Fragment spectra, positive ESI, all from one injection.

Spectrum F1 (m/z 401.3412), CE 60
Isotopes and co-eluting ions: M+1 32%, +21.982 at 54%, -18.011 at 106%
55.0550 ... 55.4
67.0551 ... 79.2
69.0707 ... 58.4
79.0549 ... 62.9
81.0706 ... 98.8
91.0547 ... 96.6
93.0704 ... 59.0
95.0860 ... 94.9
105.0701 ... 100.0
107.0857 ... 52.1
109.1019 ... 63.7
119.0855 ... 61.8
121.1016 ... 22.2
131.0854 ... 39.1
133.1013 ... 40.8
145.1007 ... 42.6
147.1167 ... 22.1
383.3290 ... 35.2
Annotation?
Ion formula C27H45O2+; adduct and structure open. Class: Steroids and steroid derivatives. Confidence 1.00. Retention time: 7.9 min.
Peak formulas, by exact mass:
- 147.1167: C11H15+
- 133.1013: C10H13+
- 131.0854: C10H11+
- 121.1016: C9H13+
- 119.0855: C9H11+
- 109.1019: C8H13+
- 107.0857: C8H11+
- 105.0701: C8H9+
- 95.0860: C7H11+
- 93.0704: C7H9+
- 91.0547: C7H7+
- 81.0706: C6H9+
- 79.0549: C6H7+
- 69.0707: C5H9+
- 67.0551: C5H7+
- 55.0550: C4H7+
Structure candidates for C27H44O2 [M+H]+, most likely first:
- alfacalcidol, C=C1C(=CC=C2CCCC3(C)C2CCC3C(C)CCCC(C)C)CC(O)CC1O (0.20)
- Calcidiol, C=C1CCC(O)CC1=CC=C1CCCC2(C)C1CCC2C(C)CCCC(C)(C)O (0.09)
- C=C1C(=CC=C2CCCC3(C)C2CCC3C(C)CCCC(C)(C)O)CCCC1O (0.06)
- C=C1CC(O)C(O)CC1=CC=C1CCCC2(C)C1CCC2C(C)CCCC(C)C (0.06)
- something else (0.59)

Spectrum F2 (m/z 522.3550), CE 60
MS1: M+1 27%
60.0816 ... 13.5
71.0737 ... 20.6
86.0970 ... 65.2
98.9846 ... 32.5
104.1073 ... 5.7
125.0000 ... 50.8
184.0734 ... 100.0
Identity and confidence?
Fragments are those of a lysophosphatidylcholine. Mass fits LPC 18:1, C26H52NO7P, as [M+H]+. Retention time: 8.0 min.
Peak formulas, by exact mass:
- 184.0734: C5H15NO4P+
- 125.0000: C2H6O4P+
- 104.1073: C5H14NO+
- 98.9846: H4O4P+
- 86.0970: C5H12N+
- 60.0816: C3H10N+

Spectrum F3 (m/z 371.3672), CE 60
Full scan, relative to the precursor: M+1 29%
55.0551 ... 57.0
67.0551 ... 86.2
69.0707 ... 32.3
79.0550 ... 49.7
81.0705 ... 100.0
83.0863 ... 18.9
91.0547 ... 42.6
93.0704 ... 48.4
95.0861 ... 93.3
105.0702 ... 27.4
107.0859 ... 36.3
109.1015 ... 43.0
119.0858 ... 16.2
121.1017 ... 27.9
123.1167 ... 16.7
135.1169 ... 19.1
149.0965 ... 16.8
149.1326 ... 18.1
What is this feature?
Ion formula C27H47+; adduct and structure open. Confidence 0.90. Retention time: 8.1 min.
Peak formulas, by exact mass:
- 149.1326: C11H17+
- 135.1169: C10H15+
- 123.1167: C9H15+
- 121.1017: C9H13+
- 119.0858: C9H11+
- 109.1015: C8H13+
- 107.0859: C8H11+
- 105.0702: C8H9+
- 95.0861: C7H11+
- 93.0704: C7H9+
- 91.0547: C7H7+
- 83.0863: C6H11+
- 81.0705: C6H9+
- 79.0550: C6H7+
- 69.0707: C5H9+
- 67.0551: C5H7+
- 55.0551: C4H7+

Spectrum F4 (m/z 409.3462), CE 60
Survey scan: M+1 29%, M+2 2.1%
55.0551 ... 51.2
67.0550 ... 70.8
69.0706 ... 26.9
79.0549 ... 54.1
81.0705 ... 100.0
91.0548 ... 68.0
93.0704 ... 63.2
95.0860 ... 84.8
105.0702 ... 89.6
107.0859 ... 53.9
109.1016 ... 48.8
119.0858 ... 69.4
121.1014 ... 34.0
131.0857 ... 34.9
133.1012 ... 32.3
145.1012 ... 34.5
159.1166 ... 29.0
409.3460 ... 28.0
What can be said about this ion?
Ion formula C29H45O+; adduct and structure open. Confidence 0.99. Retention time: 8.2 min.
Peak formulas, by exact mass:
- 409.3460: C29H45O+ (precursor)
- 159.1166: C12H15+
- 145.1012: C11H13+
- 133.1012: C10H13+
- 131.0857: C10H11+
- 121.1014: C9H13+
- 119.0858: C9H11+
- 109.1016: C8H13+
- 107.0859: C8H11+
- 105.0702: C8H9+
- 95.0860: C7H11+
- 93.0704: C7H9+
- 91.0548: C7H7+
- 81.0705: C6H9+
- 79.0549: C6H7+
- 69.0706: C5H9+
- 67.0550: C5H7+
- 55.0551: C4H7+

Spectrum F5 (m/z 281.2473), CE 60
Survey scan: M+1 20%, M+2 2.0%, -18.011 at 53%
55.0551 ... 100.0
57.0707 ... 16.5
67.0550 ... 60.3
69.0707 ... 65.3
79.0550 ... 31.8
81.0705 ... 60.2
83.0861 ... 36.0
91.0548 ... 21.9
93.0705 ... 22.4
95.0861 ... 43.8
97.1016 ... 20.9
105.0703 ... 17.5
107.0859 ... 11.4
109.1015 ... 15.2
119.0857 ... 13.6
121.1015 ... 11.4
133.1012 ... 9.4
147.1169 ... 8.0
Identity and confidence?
C18H32O2, seen as [M+H]+: FA 18:2. Retention time: 8.2 min.
Peak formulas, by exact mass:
- 147.1169: C11H15+
- 133.1012: C10H13+
- 121.1015: C9H13+
- 119.0857: C9H11+
- 109.1015: C8H13+
- 107.0859: C8H11+
- 105.0703: C8H9+
- 97.1016: C7H13+
- 95.0861: C7H11+
- 93.0705: C7H9+
- 91.0548: C7H7+
- 83.0861: C6H11+
- 81.0705: C6H9+
- 79.0550: C6H7+
- 69.0707: C5H9+
- 67.0550: C5H7+
- 57.0707: C4H9+
- 55.0551: C4H7+

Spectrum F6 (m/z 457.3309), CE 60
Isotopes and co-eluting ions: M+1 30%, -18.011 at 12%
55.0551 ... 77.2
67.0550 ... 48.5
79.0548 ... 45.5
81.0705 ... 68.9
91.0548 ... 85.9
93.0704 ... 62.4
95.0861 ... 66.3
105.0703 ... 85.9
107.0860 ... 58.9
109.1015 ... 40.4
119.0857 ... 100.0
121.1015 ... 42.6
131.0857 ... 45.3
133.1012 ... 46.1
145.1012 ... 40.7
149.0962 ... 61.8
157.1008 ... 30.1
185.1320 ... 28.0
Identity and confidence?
Ion formula C29H45O4+; adduct and structure open. Confidence 0.99. Retention time: 8.2 min.
Peak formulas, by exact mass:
- 157.1008: C12H13+
- 149.0962: C10H13O+
- 145.1012: C11H13+
- 133.1012: C10H13+
- 131.0857: C10H11+
- 121.1015: C9H13+
- 119.0857: C9H11+
- 109.1015: C8H13+
- 107.0860: C8H11+
- 105.0703: C8H9+
- 95.0861: C7H11+
- 93.0704: C7H9+
- 91.0548: C7H7+
- 81.0705: C6H9+
- 79.0548: C6H7+
- 67.0550: C5H7+
- 55.0551: C4H7+

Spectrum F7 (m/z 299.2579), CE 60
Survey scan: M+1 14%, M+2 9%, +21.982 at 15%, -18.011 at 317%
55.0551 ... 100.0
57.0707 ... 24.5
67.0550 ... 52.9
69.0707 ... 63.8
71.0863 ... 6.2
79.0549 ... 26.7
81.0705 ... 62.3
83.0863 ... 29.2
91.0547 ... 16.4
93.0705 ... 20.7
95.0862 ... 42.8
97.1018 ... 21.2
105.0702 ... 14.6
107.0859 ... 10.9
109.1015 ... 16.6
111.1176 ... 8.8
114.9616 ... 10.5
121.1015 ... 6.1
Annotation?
Ion formula C18H35O3+; adduct and structure open. Confidence 1.00. Retention time: 8.3 min.
Peak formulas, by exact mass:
- 121.1015: C9H13+
- 111.1176: C8H15+
- 109.1015: C8H13+
- 107.0859: C8H11+
- 105.0702: C8H9+
- 97.1018: C7H13+
- 95.0862: C7H11+
- 93.0705: C7H9+
- 91.0547: C7H7+
- 83.0863: C6H11+
- 81.0705: C6H9+
- 79.0549: C6H7+
- 71.0863: C5H11+
- 69.0707: C5H9+
- 67.0550: C5H7+
- 57.0707: C4H9+
- 55.0551: C4H7+

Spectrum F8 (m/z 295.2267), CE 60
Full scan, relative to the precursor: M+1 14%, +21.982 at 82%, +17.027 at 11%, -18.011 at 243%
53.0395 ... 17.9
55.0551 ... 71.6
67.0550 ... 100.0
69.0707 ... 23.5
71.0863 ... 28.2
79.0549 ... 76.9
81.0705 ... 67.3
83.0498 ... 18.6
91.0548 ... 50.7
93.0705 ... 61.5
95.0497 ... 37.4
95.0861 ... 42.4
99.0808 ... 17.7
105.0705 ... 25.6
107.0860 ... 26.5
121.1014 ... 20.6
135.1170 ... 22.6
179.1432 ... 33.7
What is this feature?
C18H31O3+; most likely C18H30O3 as [M+H]+. No structure assigned. Confidence 0.74. Retention time: 8.3 min.
Peak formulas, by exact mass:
- 179.1432: C12H19O+
- 135.1170: C10H15+
- 121.1014: C9H13+
- 107.0860: C8H11+
- 105.0705: C8H9+
- 99.0808: C6H11O+
- 95.0861: C7H11+
- 95.0497: C6H7O+
- 93.0705: C7H9+
- 91.0548: C7H7+
- 83.0498: C5H7O+
- 81.0705: C6H9+
- 79.0549: C6H7+
- 71.0863: C5H11+
- 69.0707: C5H9+
- 67.0550: C5H7+
- 55.0551: C4H7+
- 53.0395: C4H5+

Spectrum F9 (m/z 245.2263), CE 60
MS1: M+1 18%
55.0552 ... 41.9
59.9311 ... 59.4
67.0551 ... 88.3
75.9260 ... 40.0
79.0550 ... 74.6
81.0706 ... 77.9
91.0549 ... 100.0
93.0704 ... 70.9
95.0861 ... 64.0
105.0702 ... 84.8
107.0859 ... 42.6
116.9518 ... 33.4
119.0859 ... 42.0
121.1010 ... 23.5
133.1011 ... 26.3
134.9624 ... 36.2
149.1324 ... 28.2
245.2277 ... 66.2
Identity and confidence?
Ion formula C18H29+; adduct and structure open. Confidence 1.00. Retention time: 8.3 min.
Peak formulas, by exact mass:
- 245.2277: C18H29+ (precursor)
- 149.1324: C11H17+ (loss of C7H12)
- 133.1011: C10H13+
- 121.1010: C9H13+
- 119.0859: C9H11+
- 107.0859: C8H11+
- 105.0702: C8H9+
- 95.0861: C7H11+
- 93.0704: C7H9+
- 91.0549: C7H7+
- 81.0706: C6H9+
- 79.0550: C6H7+
- 67.0551: C5H7+
- 55.0552: C4H7+

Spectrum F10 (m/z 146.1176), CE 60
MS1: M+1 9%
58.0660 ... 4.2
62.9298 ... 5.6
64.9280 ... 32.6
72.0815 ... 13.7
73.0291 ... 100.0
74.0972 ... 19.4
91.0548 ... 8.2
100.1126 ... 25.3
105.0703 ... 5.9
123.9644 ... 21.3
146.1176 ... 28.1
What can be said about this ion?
Ion formula C7H16NO2+; adduct and structure open. Confidence 1.00. Retention time: 8.4 min.
Peak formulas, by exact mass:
- 146.1176: C7H16NO2+ (precursor)
- 100.1126: C6H14N+ (loss of CH2O2)
- 74.0972: C4H12N+ (loss of C3H4O2)
- 73.0291: C3H5O2+ (loss of C4H11N)
- 72.0815: C4H10N+ (loss of C3H6O2)
- 58.0660: C3H8N+ (loss of C4H8O2)

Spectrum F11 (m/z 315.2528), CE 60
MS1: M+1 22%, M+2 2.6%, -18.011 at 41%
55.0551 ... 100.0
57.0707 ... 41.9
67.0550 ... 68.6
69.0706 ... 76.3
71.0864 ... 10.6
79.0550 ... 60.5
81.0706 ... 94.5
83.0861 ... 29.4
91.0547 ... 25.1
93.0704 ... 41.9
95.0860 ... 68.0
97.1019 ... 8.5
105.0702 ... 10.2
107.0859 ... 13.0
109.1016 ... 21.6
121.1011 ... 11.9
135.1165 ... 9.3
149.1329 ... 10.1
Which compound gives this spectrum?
C18H35O4+; most likely C18H34O4 as [M+H]+. No structure assigned. Class: Fatty Acyls. Confidence 0.89. Retention time: 8.4 min.
Peak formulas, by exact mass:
- 149.1329: C11H17+
- 135.1165: C10H15+
- 121.1011: C9H13+
- 109.1016: C8H13+
- 107.0859: C8H11+
- 105.0702: C8H9+
- 97.1019: C7H13+
- 95.0860: C7H11+
- 93.0704: C7H9+
- 91.0547: C7H7+
- 83.0861: C6H11+
- 81.0706: C6H9+
- 79.0550: C6H7+
- 71.0864: C5H11+
- 69.0706: C5H9+
- 67.0550: C5H7+
- 57.0707: C4H9+
- 55.0551: C4H7+

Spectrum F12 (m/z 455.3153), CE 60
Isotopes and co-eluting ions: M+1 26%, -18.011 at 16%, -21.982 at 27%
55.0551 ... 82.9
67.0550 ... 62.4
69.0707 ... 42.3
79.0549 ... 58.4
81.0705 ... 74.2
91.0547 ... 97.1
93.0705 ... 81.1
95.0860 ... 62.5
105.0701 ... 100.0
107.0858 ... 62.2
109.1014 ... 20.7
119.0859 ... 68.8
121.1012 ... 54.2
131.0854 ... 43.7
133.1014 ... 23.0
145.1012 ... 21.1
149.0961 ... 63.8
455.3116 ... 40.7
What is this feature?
Ion formula C29H43O4+; adduct and structure open. Confidence 0.99. Retention time: 8.4 min.
Peak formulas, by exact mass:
- 149.0961: C10H13O+
- 145.1012: C11H13+
- 133.1014: C10H13+
- 131.0854: C10H11+
- 121.1012: C9H13+
- 119.0859: C9H11+
- 109.1014: C8H13+
- 107.0858: C8H11+
- 105.0701: C8H9+
- 95.0860: C7H11+
- 93.0705: C7H9+
- 91.0547: C7H7+
- 81.0705: C6H9+
- 79.0549: C6H7+
- 69.0707: C5H9+
- 67.0550: C5H7+
- 55.0551: C4H7+

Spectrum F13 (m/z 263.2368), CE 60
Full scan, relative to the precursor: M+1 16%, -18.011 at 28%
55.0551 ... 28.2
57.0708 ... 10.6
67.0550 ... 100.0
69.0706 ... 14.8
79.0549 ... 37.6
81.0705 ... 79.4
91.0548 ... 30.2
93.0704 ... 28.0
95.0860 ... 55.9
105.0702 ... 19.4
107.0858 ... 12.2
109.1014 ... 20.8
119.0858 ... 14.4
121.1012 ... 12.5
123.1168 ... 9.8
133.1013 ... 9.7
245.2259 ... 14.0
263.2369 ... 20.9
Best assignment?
C18H31O+; most likely C18H30O as [M+H]+. No structure assigned. Confidence 0.83. Retention time: 8.4 min.
Peak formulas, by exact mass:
- 263.2369: C18H31O+ (precursor)
- 133.1013: C10H13+
- 123.1168: C9H15+
- 121.1012: C9H13+
- 119.0858: C9H11+
- 109.1014: C8H13+
- 107.0858: C8H11+
- 105.0702: C8H9+
- 95.0860: C7H11+
- 93.0704: C7H9+
- 91.0548: C7H7+
- 81.0705: C6H9+
- 79.0549: C6H7+
- 69.0706: C5H9+
- 67.0550: C5H7+
- 57.0708: C4H9+
- 55.0551: C4H7+

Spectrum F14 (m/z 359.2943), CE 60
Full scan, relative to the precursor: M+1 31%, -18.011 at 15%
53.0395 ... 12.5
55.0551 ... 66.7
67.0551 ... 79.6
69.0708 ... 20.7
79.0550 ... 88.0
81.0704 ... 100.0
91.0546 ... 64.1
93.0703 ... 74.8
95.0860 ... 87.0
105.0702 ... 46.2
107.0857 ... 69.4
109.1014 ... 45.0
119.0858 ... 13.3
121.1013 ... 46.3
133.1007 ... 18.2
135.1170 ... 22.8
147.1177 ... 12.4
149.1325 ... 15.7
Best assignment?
Ion formula C24H39O2+; adduct and structure open. Confidence 1.00. Retention time: 8.6 min.
Peak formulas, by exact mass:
- 149.1325: C11H17+
- 147.1177: C11H15+
- 135.1170: C10H15+
- 121.1013: C9H13+
- 119.0858: C9H11+
- 109.1014: C8H13+
- 107.0857: C8H11+
- 105.0702: C8H9+
- 95.0860: C7H11+
- 93.0703: C7H9+
- 91.0546: C7H7+
- 81.0704: C6H9+
- 79.0550: C6H7+
- 69.0708: C5H9+
- 67.0551: C5H7+
- 55.0551: C4H7+
- 53.0395: C4H5+

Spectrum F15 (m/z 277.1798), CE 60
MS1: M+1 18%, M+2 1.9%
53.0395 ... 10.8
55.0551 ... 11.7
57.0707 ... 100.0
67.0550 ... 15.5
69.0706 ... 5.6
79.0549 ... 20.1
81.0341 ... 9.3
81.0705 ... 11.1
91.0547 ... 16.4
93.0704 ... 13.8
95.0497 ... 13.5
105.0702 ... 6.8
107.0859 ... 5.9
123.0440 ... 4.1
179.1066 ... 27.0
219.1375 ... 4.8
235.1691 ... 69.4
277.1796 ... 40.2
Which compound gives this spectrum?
Ion formula C17H25O3+; adduct and structure open. Confidence 1.00. Retention time: 8.6 min.
Peak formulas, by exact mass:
- 277.1796: C17H25O3+ (precursor)
- 179.1066: C11H15O2+ (loss of C6H10O)
- 123.0440: C7H7O2+
- 107.0859: C8H11+
- 105.0702: C8H9+
- 95.0497: C6H7O+
- 93.0704: C7H9+
- 91.0547: C7H7+
- 81.0705: C6H9+
- 81.0341: C5H5O+
- 79.0549: C6H7+
- 69.0706: C5H9+
- 67.0550: C5H7+
- 57.0707: C4H9+
- 55.0551: C4H7+
- 53.0395: C4H5+

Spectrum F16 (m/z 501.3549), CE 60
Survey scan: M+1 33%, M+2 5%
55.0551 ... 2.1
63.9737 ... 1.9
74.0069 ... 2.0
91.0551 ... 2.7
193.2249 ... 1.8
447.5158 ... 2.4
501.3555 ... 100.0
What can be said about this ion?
No annotation. Retention time: 8.6 min.

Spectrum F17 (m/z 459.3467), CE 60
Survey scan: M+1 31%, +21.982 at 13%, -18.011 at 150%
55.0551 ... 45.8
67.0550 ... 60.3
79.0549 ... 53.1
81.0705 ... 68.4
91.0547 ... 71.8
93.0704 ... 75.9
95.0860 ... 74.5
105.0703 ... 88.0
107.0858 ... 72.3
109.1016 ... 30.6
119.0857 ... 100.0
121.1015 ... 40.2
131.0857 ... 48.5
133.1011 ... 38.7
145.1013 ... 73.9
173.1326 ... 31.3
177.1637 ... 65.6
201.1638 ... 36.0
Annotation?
C29H47O4+; most likely C29H46O4 as [M+H]+. No structure assigned. Confidence 0.89. Retention time: 8.8 min.
Peak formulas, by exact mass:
- 201.1638: C15H21+
- 177.1637: C13H21+
- 173.1326: C13H17+
- 145.1013: C11H13+
- 133.1011: C10H13+
- 131.0857: C10H11+
- 121.1015: C9H13+
- 119.0857: C9H11+
- 109.1016: C8H13+
- 107.0858: C8H11+
- 105.0703: C8H9+
- 95.0860: C7H11+
- 93.0704: C7H9+
- 91.0547: C7H7+
- 81.0705: C6H9+
- 79.0549: C6H7+
- 67.0550: C5H7+
- 55.0551: C4H7+

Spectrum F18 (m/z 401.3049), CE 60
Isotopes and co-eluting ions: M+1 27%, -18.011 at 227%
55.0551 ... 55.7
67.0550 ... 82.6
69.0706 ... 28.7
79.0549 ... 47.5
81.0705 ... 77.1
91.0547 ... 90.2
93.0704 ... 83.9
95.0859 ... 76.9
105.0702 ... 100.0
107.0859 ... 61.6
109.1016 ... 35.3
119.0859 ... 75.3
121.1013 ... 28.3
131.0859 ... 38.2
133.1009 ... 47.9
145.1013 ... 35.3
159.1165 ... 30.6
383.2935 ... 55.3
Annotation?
Ion formula C26H41O3+; adduct and structure open. Confidence 0.99. Retention time: 8.8 min.
Peak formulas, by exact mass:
- 145.1013: C11H13+
- 133.1009: C10H13+
- 131.0859: C10H11+
- 121.1013: C9H13+
- 119.0859: C9H11+
- 109.1016: C8H13+
- 107.0859: C8H11+
- 105.0702: C8H9+
- 95.0859: C7H11+
- 93.0704: C7H9+
- 91.0547: C7H7+
- 81.0705: C6H9+
- 79.0549: C6H7+
- 69.0706: C5H9+
- 67.0550: C5H7+
- 55.0551: C4H7+

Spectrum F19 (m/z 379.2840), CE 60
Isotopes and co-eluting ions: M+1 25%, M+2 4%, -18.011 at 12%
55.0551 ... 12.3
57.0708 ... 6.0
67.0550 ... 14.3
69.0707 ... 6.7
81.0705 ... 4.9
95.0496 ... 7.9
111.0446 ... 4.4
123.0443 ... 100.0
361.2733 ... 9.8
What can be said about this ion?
Ion formula C23H39O4+; adduct and structure open. Confidence 1.00. Retention time: 8.8 min.
Peak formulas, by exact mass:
- 123.0443: C7H7O2+
- 111.0446: C6H7O2+
- 95.0496: C6H7O+
- 81.0705: C6H9+
- 69.0707: C5H9+
- 67.0550: C5H7+
- 57.0708: C4H9+
- 55.0551: C4H7+

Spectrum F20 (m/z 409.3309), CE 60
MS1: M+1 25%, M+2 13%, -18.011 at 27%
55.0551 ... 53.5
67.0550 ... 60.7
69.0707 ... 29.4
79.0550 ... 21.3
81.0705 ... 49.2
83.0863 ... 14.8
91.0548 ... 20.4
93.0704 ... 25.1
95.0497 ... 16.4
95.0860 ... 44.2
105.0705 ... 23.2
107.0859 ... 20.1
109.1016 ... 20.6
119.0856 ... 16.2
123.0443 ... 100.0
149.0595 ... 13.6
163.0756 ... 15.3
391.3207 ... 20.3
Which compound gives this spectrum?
C25H45O4+; most likely C25H44O4 as [M+H]+. No structure assigned. Class: Fatty Acyls. Confidence 0.99. Retention time: 8.8 min.
Peak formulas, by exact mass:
- 163.0756: C10H11O2+
- 149.0595: C9H9O2+
- 123.0443: C7H7O2+
- 119.0856: C9H11+
- 109.1016: C8H13+
- 107.0859: C8H11+
- 105.0705: C8H9+
- 95.0860: C7H11+
- 95.0497: C6H7O+
- 93.0704: C7H9+
- 91.0548: C7H7+
- 83.0863: C6H11+
- 81.0705: C6H9+
- 79.0550: C6H7+
- 69.0707: C5H9+
- 67.0550: C5H7+
- 55.0551: C4H7+

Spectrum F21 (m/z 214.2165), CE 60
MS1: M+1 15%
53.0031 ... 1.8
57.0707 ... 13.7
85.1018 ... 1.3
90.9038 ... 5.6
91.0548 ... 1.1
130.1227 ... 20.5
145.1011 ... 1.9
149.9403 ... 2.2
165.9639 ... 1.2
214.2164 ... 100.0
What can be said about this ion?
C13H28NO+; most likely C13H27NO as [M+H]+. No structure assigned. Confidence 0.99. Retention time: 8.8 min.
Peak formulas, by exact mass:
- 214.2164: C13H28NO+ (precursor)
- 130.1227: C7H16NO+ (loss of C6H12)
- 85.1018: C6H13+
- 57.0707: C4H9+
Structure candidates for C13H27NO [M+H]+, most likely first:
- N-hexylheptanamide, CCCCCCNC(=O)CCCCCC (0.14)
- something else (0.86)

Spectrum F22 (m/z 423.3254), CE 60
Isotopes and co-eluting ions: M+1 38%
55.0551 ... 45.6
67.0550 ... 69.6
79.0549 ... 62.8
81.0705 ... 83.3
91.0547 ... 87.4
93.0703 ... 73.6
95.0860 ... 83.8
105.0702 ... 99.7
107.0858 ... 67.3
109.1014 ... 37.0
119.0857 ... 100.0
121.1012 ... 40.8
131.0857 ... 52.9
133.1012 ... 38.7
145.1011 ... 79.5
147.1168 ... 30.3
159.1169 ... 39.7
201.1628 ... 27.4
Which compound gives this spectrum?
Ion formula C29H43O2+; adduct and structure open. Confidence 0.91. Retention time: 8.8 min.
Peak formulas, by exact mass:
- 159.1169: C12H15+
- 147.1168: C11H15+
- 145.1011: C11H13+
- 133.1012: C10H13+
- 131.0857: C10H11+
- 121.1012: C9H13+
- 119.0857: C9H11+
- 109.1014: C8H13+
- 107.0858: C8H11+
- 105.0702: C8H9+
- 95.0860: C7H11+
- 93.0703: C7H9+
- 91.0547: C7H7+
- 81.0705: C6H9+
- 79.0549: C6H7+
- 67.0550: C5H7+
- 55.0551: C4H7+

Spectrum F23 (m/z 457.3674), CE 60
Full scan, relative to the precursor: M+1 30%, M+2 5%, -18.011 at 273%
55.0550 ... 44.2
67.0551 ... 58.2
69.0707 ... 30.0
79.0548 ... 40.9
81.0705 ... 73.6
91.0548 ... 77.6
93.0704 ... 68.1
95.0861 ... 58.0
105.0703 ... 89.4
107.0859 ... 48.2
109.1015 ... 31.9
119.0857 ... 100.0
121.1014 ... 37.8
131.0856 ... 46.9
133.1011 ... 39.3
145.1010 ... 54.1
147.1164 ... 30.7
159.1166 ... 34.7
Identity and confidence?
C30H49O3+; most likely C30H48O3 as [M+H]+. No structure assigned. Class: Prenol lipids. Confidence 0.94. Retention time: 8.9 min.
Peak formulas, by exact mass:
- 159.1166: C12H15+
- 145.1010: C11H13+
- 133.1011: C10H13+
- 131.0856: C10H11+
- 121.1014: C9H13+
- 119.0857: C9H11+
- 109.1015: C8H13+
- 107.0859: C8H11+
- 105.0703: C8H9+
- 95.0861: C7H11+
- 93.0704: C7H9+
- 91.0548: C7H7+
- 81.0705: C6H9+
- 79.0548: C6H7+
- 69.0707: C5H9+
- 67.0551: C5H7+
- 55.0550: C4H7+

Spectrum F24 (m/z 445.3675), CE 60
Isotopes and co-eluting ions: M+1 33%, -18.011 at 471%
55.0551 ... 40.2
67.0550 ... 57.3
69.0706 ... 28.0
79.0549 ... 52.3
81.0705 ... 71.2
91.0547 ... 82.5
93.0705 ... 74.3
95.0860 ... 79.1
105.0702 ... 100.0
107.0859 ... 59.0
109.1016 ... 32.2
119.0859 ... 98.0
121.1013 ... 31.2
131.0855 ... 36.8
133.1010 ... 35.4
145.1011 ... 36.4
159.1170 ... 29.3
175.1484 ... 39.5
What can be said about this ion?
Ion formula C29H49O3+; adduct and structure open. Confidence 0.99. Retention time: 9.0 min.
Peak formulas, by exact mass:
- 175.1484: C13H19+
- 159.1170: C12H15+
- 145.1011: C11H13+
- 133.1010: C10H13+
- 131.0855: C10H11+
- 121.1013: C9H13+
- 119.0859: C9H11+
- 109.1016: C8H13+
- 107.0859: C8H11+
- 105.0702: C8H9+
- 95.0860: C7H11+
- 93.0705: C7H9+
- 91.0547: C7H7+
- 81.0705: C6H9+
- 79.0549: C6H7+
- 69.0706: C5H9+
- 67.0550: C5H7+
- 55.0551: C4H7+

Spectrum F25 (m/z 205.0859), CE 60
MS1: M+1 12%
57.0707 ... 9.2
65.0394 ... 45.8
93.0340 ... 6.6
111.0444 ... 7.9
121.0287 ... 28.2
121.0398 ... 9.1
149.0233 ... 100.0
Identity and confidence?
Monobutyl phthalate, CCCCOC(=O)c1ccccc1C(=O)O or a close isomer (C12H14O4, [M+H-H2O]+). Class: Benzene and substituted derivatives. Confidence 0.91. Retention time: 9.0 min.
Peak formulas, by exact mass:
- 149.0233: C8H5O3+ (loss of C4H8)
- 121.0287: C7H5O2+ (loss of C5H8O)
- 111.0444: C6H7O2+ (loss of C6H6O)
- 93.0340: C6H5O+
- 65.0394: C5H5+
- 57.0707: C4H9+
Structure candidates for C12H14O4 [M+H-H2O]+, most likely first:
- Monobutyl phthalate, CCCCOC(=O)c1ccccc1C(=O)O (0.47)
- something else (0.53)

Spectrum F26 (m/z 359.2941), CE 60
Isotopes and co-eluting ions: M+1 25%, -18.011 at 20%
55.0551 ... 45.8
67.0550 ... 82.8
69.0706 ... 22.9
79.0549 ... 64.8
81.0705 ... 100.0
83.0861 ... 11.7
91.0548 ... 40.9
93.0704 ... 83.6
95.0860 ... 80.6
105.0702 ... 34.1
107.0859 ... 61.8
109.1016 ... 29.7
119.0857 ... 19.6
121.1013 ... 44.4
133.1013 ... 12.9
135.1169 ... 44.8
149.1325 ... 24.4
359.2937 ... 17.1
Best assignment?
Ion formula C24H39O2+; adduct and structure open. Confidence 1.00. Retention time: 9.1 min.
Peak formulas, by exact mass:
- 359.2937: C24H39O2+ (precursor)
- 149.1325: C11H17+
- 135.1169: C10H15+
- 133.1013: C10H13+
- 121.1013: C9H13+
- 119.0857: C9H11+
- 109.1016: C8H13+
- 107.0859: C8H11+
- 105.0702: C8H9+
- 95.0860: C7H11+
- 93.0704: C7H9+
- 91.0548: C7H7+
- 83.0861: C6H11+
- 81.0705: C6H9+
- 79.0549: C6H7+
- 69.0706: C5H9+
- 67.0550: C5H7+
- 55.0551: C4H7+

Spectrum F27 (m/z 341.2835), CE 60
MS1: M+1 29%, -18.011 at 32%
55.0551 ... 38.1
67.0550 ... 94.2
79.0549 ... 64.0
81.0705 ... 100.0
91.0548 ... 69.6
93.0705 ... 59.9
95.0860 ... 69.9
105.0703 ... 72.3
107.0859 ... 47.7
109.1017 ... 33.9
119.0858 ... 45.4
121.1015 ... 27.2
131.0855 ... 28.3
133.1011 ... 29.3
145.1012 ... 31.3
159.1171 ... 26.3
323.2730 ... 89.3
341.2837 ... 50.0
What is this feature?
Ion formula C24H37O+; adduct and structure open. Confidence 1.00. Retention time: 9.1 min.
Peak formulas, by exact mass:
- 341.2837: C24H37O+ (precursor)
- 159.1171: C12H15+
- 145.1012: C11H13+
- 133.1011: C10H13+
- 131.0855: C10H11+
- 121.1015: C9H13+
- 119.0858: C9H11+
- 109.1017: C8H13+
- 107.0859: C8H11+
- 105.0703: C8H9+
- 95.0860: C7H11+
- 93.0705: C7H9+
- 91.0548: C7H7+
- 81.0705: C6H9+
- 79.0549: C6H7+
- 67.0550: C5H7+
- 55.0551: C4H7+

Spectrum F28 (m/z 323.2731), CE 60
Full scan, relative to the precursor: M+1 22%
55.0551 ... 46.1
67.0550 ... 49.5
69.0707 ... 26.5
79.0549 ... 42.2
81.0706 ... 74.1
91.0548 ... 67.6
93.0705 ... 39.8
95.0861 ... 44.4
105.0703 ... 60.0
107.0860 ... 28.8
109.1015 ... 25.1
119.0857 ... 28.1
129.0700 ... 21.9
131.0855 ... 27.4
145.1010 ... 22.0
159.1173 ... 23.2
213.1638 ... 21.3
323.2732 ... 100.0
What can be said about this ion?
Ion formula C24H35+; adduct and structure open. This ion alone may not settle the call. Confidence 0.98. Retention time: 9.1 min.
Peak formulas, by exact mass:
- 323.2732: C24H35+ (precursor)
- 213.1638: C16H21+
- 159.1173: C12H15+
- 145.1010: C11H13+
- 131.0855: C10H11+
- 129.0700: C10H9+
- 119.0857: C9H11+
- 109.1015: C8H13+
- 107.0860: C8H11+
- 105.0703: C8H9+
- 95.0861: C7H11+
- 93.0705: C7H9+
- 91.0548: C7H7+
- 81.0706: C6H9+
- 79.0549: C6H7+
- 69.0707: C5H9+
- 67.0550: C5H7+
- 55.0551: C4H7+

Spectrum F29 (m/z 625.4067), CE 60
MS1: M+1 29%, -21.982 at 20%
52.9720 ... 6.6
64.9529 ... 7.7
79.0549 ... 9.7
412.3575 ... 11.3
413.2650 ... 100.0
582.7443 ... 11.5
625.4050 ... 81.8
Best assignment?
Unassigned. Retention time: 9.1 min.

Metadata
Source: Rattus norvegicus
Mass spectrometer: Thermo Q Exactive Orbitrap
Preparation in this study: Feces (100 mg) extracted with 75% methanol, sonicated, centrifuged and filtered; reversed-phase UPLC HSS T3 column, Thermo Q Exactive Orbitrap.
Time: 2 weeks
Health: CCl4-induced liver fibrosis
Treatment: Rhododendron molle extract
Material: feces
Dose: 0.315 g/kg body weight
Dataset: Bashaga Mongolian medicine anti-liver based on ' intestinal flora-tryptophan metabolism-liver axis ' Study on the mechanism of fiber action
